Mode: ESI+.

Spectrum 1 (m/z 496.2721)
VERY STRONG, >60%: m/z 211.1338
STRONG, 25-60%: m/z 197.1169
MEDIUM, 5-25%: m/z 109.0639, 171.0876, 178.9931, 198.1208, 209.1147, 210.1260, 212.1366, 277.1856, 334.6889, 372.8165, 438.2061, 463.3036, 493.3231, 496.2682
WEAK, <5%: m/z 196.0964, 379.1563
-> Formula C24H35F2N5O4 ([M+H]+), rings plus double bonds: 9. No structure assigned. RT = 410 s

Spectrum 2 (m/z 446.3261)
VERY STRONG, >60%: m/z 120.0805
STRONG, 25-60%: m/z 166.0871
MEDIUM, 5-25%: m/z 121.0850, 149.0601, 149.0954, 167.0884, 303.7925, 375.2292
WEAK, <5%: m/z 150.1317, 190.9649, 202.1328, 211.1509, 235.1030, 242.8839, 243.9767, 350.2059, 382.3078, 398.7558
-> Composition C27H44NO4+; not identified further. Class: Carboxylic acids and derivatives. RT = 414 s

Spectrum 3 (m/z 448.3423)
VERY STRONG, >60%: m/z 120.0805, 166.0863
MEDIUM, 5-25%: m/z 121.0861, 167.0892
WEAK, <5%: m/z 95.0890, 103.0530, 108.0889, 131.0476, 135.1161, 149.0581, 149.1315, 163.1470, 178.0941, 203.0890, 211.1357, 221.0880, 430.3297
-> Composition C27H46NO4+; not identified further. Class: Carboxylic acids and derivatives. RT = 432 s

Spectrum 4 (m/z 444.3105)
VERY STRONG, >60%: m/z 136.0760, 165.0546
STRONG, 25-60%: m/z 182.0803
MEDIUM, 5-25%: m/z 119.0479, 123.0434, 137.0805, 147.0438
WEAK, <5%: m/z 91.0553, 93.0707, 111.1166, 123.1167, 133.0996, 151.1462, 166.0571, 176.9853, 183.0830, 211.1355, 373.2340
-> C27H41NO4, seen as [M+H]+: FA 18:2 amide of tyrosine. Class: N-acyl amide. RT = 435 s

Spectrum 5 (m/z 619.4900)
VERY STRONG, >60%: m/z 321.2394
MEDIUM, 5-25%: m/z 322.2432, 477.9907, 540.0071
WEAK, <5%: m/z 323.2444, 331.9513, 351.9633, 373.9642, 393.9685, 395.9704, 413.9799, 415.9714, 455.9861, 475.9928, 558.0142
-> Composition C36H68NaO6+; not identified further. RT = 436 s

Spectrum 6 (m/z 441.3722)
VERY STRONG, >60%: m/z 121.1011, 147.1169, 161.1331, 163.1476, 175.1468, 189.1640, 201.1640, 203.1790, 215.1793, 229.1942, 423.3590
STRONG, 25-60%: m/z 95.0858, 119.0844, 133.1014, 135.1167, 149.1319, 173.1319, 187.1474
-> Composition C30H49O2+; not identified further. Class: Prenol lipids. RT = 438 s

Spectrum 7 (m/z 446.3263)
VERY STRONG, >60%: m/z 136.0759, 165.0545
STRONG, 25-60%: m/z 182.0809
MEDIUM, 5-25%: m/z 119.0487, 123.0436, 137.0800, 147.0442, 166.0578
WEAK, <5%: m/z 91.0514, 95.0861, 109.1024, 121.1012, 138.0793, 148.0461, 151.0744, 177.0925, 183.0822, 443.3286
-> Composition C27H44NO4+; not identified further. Class: Carboxylic acids and derivatives. RT = 457 s

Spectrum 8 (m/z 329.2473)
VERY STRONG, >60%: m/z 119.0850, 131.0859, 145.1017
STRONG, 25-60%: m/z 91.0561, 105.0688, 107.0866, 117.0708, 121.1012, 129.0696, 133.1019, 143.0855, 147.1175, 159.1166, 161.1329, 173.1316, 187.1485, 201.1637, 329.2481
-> Composition C22H33O2+; not identified further. RT = 467 s

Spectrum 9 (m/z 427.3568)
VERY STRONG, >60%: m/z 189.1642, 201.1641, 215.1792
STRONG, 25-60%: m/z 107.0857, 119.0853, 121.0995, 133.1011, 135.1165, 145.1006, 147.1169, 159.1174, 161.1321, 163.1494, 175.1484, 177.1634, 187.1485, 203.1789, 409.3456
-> Composition C29H47O2+; not identified further. RT = 491 s

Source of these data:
Species: Mus musculus
Acquired on: impact
Sample: material: caecum tissue; health: healthy; extract: methanol-water (1:1); method: C18 RP-UHPLC, Bruker Maxis Impact, positive ESI
Data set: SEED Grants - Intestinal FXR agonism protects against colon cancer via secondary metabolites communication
Tags: SEED Grants, Mouse, GNPS, Metabolomics
